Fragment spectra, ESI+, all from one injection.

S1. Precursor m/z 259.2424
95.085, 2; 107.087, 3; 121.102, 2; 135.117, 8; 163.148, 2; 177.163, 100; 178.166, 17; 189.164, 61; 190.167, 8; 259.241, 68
Composition C19H31+; not identified further. (p = 1.00). Eluted at 447 s.
Peaks:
- 135.117 C10H15+
- 177.163 C13H21+ (loss of C6H10)
- 189.164 C14H21+ (loss of C5H10)
- 259.241 precursor
Chance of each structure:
- 5alpha-Androstan-3beta-ol, CC12CCCC1C1CCC3CC(O)CCC3(C)C1CC2 as [M+H-H2O]+ (8%)
- CCCC=CC=C(C)C=CC1=C(C)CCCC1(C)C as [M+H]+ (5%)
- other (87%)

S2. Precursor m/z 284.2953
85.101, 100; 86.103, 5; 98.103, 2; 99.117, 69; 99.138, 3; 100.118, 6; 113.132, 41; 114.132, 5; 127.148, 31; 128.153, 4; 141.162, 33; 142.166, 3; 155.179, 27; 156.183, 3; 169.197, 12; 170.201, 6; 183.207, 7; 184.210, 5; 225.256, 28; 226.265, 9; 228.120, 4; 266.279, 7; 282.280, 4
Composition C18H38NO+; not identified further. (p = 0.99). Eluted at 482 s.
Peaks:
- 85.101 C6H13+
- 99.117 C7H15+
- 113.132 C8H17+
- 127.148 C9H19+
- 141.162 C10H21+
- 155.179 C11H23+
- 169.197 C12H25+
- 225.256 C16H33+ (loss of C2H5NO)

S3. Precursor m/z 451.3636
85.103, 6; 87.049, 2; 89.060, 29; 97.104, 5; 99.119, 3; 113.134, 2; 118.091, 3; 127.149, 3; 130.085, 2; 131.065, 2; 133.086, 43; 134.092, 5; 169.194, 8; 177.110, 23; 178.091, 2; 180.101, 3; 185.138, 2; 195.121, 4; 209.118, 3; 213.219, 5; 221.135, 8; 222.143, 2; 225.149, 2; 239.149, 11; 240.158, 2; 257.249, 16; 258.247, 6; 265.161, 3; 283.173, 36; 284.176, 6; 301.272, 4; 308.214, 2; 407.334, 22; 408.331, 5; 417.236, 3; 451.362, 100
C24H51O7+; most likely C24H50O7 as [M+H]+. No structure assigned. Class: Organooxygen compounds. (p = 0.96). Eluted at 402 s.
Peaks:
- 113.134 C8H17+
- 127.149 C9H19+
- 169.194 C12H25+
- 195.121 C8H19O5+
- 209.118 C12H17O3+
- 213.219 C14H29O+
- 225.149 C13H21O3+
- 239.149 C10H23O6+
- 257.249 C16H33O2+
- 283.173 C12H27O7+
- 301.272 C18H37O3+
- 407.334 C22H47O6+ (loss of C2H4O)
- 451.362 precursor
Chance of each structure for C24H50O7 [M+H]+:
- Hexaethylene glycol monododecyl ether, CCCCCCCCCCCCOCCOCCOCCOCCOCCOCCO (46%)
- other (54%)

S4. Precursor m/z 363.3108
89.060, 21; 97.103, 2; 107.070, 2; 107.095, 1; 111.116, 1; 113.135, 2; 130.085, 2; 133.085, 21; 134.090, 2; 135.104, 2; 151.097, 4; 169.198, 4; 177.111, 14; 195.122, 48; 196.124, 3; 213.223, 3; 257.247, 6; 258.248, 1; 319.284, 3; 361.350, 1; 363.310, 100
Level 3: C20H42O5 | [M+H]+ | 3,6,9,12-Tetraoxatetracosan-1-ol or isomer | CCCCCCCCCCCCOCCOCCOCCOCCO The spectrum does not place double bonds or branches. Eluted at 403 s.
Peaks:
- 151.097 C6H15O4+
- 195.122 C8H19O5+
- 213.223 C14H29O+
- 257.247 C16H33O2+
- 319.284 C18H39O4+ (loss of C2H4O)
- 363.310 precursor

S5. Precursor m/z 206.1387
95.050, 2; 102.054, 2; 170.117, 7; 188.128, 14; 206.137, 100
C9H19NO4, seen as [M+H]+; assigned to Dexpanthenol, CC(C)(CO)C(O)C(=O)NCCCO. (p = 0.92). Eluted at 479 s.
Peaks:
- 95.050 C6H7O+
- 102.054 C4H8NO2+
- 170.117 C9H16NO2+ (loss of 2 H2O)
- 188.128 C9H18NO3+ (loss of H2O)
- 206.137 precursor
Chance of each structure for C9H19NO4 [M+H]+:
- Dexpanthenol, CC(C)(CO)C(O)C(=O)NCCCO (92%)
- other (8%)

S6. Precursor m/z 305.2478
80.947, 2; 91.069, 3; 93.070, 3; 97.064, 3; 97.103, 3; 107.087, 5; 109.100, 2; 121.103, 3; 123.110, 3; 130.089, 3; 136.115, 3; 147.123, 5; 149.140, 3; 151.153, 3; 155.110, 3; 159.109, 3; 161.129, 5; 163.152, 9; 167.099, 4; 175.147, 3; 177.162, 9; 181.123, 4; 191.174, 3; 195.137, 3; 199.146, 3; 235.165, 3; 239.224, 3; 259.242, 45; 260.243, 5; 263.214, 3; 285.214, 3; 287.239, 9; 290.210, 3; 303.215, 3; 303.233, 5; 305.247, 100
Composition C20H33O2+; not identified further. (p = 0.98). Eluted at 440 s.
Peaks:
- 93.070 C7H9+
- 97.064 C6H9O+
- 97.103 C7H13+
- 107.087 C8H11+
- 109.100 C8H13+
- 175.147 C13H19+
- 177.162 C13H21+
- 181.123 C11H17O2+
- 195.137 C12H19O2+
- 259.242 C19H31+ (loss of CH2O2)
- 287.239 C20H31O+ (loss of H2O)
- 305.247 precursor
Chance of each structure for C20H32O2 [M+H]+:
- CC1CCC2C(CCC3C2CCC2(C)C(C(=O)O)CCC32)C1 (6%)
- CC12CCCCC1CCC1C2CCC2(C)C(C(=O)O)CCC12 (5%)
- other (89%)

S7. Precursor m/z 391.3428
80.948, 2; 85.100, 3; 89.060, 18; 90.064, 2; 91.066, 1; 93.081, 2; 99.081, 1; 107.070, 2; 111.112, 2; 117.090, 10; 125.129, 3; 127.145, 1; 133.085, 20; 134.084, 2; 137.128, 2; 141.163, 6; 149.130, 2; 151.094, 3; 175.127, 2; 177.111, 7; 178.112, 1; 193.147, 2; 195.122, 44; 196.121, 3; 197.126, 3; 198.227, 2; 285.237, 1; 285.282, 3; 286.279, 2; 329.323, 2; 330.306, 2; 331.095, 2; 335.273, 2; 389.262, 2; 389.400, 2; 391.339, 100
C22H47O5+; most likely C22H46O5 as [M+H]+. No structure assigned. (p = 0.95). Eluted at 445 s.
Peaks:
- 85.100 C6H13+
- 107.070 C4H11O3+
- 117.090 C6H13O2+
- 141.163 C10H21+
- 195.122 C8H19O5+
- 391.339 precursor
Chance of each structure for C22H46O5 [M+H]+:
- 2-[2-[2-(2-tetradecoxyethoxy)ethoxy]ethoxy]ethanol, CCCCCCCCCCCCCCOCCOCCOCCOCCO (48%)
- other (52%)

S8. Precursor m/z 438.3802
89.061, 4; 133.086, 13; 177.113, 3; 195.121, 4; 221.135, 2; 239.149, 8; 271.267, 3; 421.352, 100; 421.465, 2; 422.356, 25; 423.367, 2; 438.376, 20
C23H52NO6+; most likely C23H48O6 as [M+NH4]+. No structure assigned. Class: Organooxygen compounds. (p = 0.95). Eluted at 423 s.
Peaks:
- 239.149 C10H23O6+
- 421.352 C23H49O6+ (loss of NH3)
- 438.376 precursor
Chance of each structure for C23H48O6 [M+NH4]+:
- 2-[2-[2-[2-(2-tridecoxyethoxy)ethoxy]ethoxy]ethoxy]ethanol, CCCCCCCCCCCCCOCCOCCOCCOCCOCCO (37%)
- CCCCCCCCCCC(C)COCCOCCOCCOCCOCCO (in silico) (3%)
- other (60%)

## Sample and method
Organism or sample type: Homo sapiens
Instrument: maXis
Preparation in this study: Skin swab extracts analysed by LC-MS/MS on a maXis qTOF instrument.
Material: skin swab extract
Title: skin swabs
